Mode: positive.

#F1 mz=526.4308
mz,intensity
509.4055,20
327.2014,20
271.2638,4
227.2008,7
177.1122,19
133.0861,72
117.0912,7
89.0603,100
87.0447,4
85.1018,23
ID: Likely formula C27H56O8 ([M+NH4]+, ion C27H60NO8+). Likely class: Organooxygen compounds. Observed at 10.9 min.
Assigned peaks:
- 509.4055 C27H57O8+
- 327.2014 C14H31O8+
- 271.2638 C17H35O2+
- 227.2008 C14H27O2+
- 117.0912 C6H13O2+
- 87.0447 C4H7O2+
- 85.1018 C6H13+
Candidates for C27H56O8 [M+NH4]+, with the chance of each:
- CCCCCCCCCCCCCOCCOCCOCCOCCOCCOCCOCCO: 0.19
- CCCCCCCCCCCC(C)OCCOCCOCCOCCOCCOCCOCCO (in silico): 0.10
- something else: 0.71

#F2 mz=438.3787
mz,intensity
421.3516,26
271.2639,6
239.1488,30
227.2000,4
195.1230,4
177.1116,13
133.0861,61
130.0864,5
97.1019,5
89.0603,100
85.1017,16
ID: Likely formula C23H48O6 ([M+NH4]+, ion C23H52NO6+). Likely class: Organooxygen compounds. Observed at 11.1 min.
Assigned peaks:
- 239.1488 C10H23O6+
- 195.1230 C8H19O5+
- 97.1019 C7H13+
- 85.1017 C6H13+
Candidates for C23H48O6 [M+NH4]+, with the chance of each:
- 2-[2-[2-[2-(2-tridecoxyethoxy)ethoxy]ethoxy]ethoxy]ethanol, CCCCCCCCCCCCCOCCOCCOCCOCCOCCO: 0.30
- something else: 0.70

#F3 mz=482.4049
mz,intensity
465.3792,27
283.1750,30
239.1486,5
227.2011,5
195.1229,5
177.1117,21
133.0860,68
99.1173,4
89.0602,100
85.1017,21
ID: Likely formula C25H52O7 ([M+NH4]+, ion C25H56NO7+). Likely class: Organooxygen compounds. Observed at 11.0 min.
Assigned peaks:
- 465.3792 C25H53O7+
- 283.1750 C12H27O7+
- 239.1486 C10H23O6+
- 227.2011 C14H27O2+
- 195.1229 C8H19O5+
- 99.1173 C7H15+
- 85.1017 C6H13+
Candidates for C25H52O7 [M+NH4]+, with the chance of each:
- CCCCCCCCCCCCCOCCOCCOCCOCCOCCOCCO: 0.30
- CC(C)CCCCCCCCCCOCCOCCOCCOCCOCCOCCO: 0.09
- something else: 0.61

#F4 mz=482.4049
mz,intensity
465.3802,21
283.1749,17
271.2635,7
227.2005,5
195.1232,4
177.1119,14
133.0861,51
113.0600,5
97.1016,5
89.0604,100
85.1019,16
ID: Likely formula C25H52O7 ([M+NH4]+, ion C25H56NO7+). Likely class: Organooxygen compounds. Observed at 11.1 min.
Assigned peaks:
- 465.3802 C25H53O7+
- 283.1749 C12H27O7+
- 227.2005 C14H27O2+
- 195.1232 C8H19O5+
- 113.0600 C6H9O2+
- 97.1016 C7H13+
- 85.1019 C6H13+
Candidates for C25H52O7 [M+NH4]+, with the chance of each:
- CCCCCCCCCCCCCOCCOCCOCCOCCOCCOCCO: 0.30
- CC(C)CCCCCCCCCCOCCOCCOCCOCCOCCOCCO: 0.09
- something else: 0.61

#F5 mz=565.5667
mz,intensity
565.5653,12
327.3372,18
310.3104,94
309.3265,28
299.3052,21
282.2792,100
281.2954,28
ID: Likely formula C36H72N2O2 ([M+H]+, ion C36H73N2O2+). Likely class: Fatty Acyls. Observed at 11.4 min.
Assigned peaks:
- 565.5653 C36H73N2O2+ (precursor)
- 327.3372 C20H43N2O+
- 310.3104 C20H40NO+
- 309.3265 C20H41N2+
- 282.2792 C18H36NO+
- 281.2954 C18H37N2+
Candidates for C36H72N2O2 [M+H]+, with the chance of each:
- N-[2-(hexadecanoylamino)ethyl]octadecanamide, CCCCCCCCCCCCCCCCCC(=O)NCCNC(=O)CCCCCCCCCCCCCCC: 0.61
- something else: 0.39

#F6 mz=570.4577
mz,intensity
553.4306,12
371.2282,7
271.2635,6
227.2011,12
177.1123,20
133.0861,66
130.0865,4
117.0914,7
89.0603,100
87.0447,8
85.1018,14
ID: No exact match. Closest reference: Polidocanol, CCCCCCCCCCCCOCCOCCOCCOCCOCCOCCOCCOCCOCCO ([M+NH4]+ 600.4681), shifted by -30.0106 (-CH2O). Formula C29H60O9, [M+NH4]+. The formula is firmer than the structure. Observed at 11.1 min.
Assigned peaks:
- 553.4306 C29H61O9+
- 371.2282 C16H35O9+
- 271.2635 C17H35O2+
- 177.1123 C8H17O4+
- 133.0861 C6H13O3+
- 117.0914 C6H13O2+
- 89.0603 C4H9O2+
- 87.0447 C4H7O2+
- 85.1018 C6H13+

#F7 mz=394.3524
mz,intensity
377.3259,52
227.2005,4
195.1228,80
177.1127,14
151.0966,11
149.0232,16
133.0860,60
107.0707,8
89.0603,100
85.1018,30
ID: Likely formula C21H44O5 ([M+NH4]+, ion C21H48NO5+). Likely class: Organooxygen compounds. Observed at 11.0 min.
Assigned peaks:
- 377.3259 C21H45O5+
- 195.1228 C8H19O5+
- 151.0966 C6H15O4+
- 107.0707 C4H11O3+
- 85.1018 C6H13+
Candidates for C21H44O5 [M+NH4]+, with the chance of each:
- 2-[2-[2-(2-tridecoxyethoxy)ethoxy]ethoxy]ethanol, CCCCCCCCCCCCCOCCOCCOCCOCCO: 0.13
- 2-[2-[2-(2-tridecan-7-yloxyethoxy)ethoxy]ethoxy]ethanol, CCCCCCC(CCCCCC)OCCOCCOCCOCCO: 0.06
- CCCCCCCCCCCC(C)OCCOCCOCCOCCO (in silico): 0.04
- something else: 0.77

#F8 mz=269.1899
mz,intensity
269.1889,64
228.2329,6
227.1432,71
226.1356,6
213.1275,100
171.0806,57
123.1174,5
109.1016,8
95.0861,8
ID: No annotation. Observed at 10.8 min.

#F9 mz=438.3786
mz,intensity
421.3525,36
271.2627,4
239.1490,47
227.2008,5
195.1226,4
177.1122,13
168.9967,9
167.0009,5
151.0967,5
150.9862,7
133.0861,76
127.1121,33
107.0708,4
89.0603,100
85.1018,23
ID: Likely formula C23H48O6 ([M+NH4]+, ion C23H52NO6+). Likely class: Organooxygen compounds. Observed at 11.0 min.
Assigned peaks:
- 421.3525 C23H49O6+
- 239.1490 C10H23O6+
- 227.2008 C14H27O2+
- 195.1226 C8H19O5+
- 151.0967 C6H15O4+
- 127.1121 C8H15O+
- 107.0708 C4H11O3+
- 85.1018 C6H13+
Candidates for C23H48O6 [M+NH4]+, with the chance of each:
- 2-[2-[2-[2-(2-tridecoxyethoxy)ethoxy]ethoxy]ethoxy]ethanol, CCCCCCCCCCCCCOCCOCCOCCOCCOCCO: 0.30
- something else: 0.70

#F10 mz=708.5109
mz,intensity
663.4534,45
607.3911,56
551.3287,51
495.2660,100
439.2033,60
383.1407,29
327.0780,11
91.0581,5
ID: Unknown. Observed at 10.9 min.

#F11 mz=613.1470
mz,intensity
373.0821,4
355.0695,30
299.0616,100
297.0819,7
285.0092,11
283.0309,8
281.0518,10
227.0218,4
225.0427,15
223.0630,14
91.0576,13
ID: Unknown. Observed at 11.0 min.

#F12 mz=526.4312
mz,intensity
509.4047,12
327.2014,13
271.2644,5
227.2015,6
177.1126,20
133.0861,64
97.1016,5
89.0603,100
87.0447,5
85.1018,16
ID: Likely formula C27H56O8 ([M+NH4]+, ion C27H60NO8+). Likely class: Organooxygen compounds. Observed at 11.1 min.
Assigned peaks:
- 509.4047 C27H57O8+
- 327.2014 C14H31O8+
- 271.2644 C17H35O2+
- 227.2015 C14H27O2+
- 97.1016 C7H13+
- 87.0447 C4H7O2+
- 85.1018 C6H13+
Candidates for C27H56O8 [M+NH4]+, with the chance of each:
- CCCCCCCCCCCCCOCCOCCOCCOCCOCCOCCOCCO: 0.19
- CCCCCCCCCCCC(C)OCCOCCOCCOCCOCCOCCOCCO (in silico): 0.10
- something else: 0.71

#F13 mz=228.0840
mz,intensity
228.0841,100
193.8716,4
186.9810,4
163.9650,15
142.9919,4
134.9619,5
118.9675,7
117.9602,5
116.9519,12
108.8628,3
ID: Unknown. Observed at 11.1 min.

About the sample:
Source given for the study: environmental samples
Acquired on: Q Exactive
Preparation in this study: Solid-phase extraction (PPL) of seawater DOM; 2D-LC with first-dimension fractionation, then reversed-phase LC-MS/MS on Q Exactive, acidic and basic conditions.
Method: acidic mobile phase
Setting: surface seawater, pier
Material: seawater dissolved organic matter
Dataset: 2D-DOM I
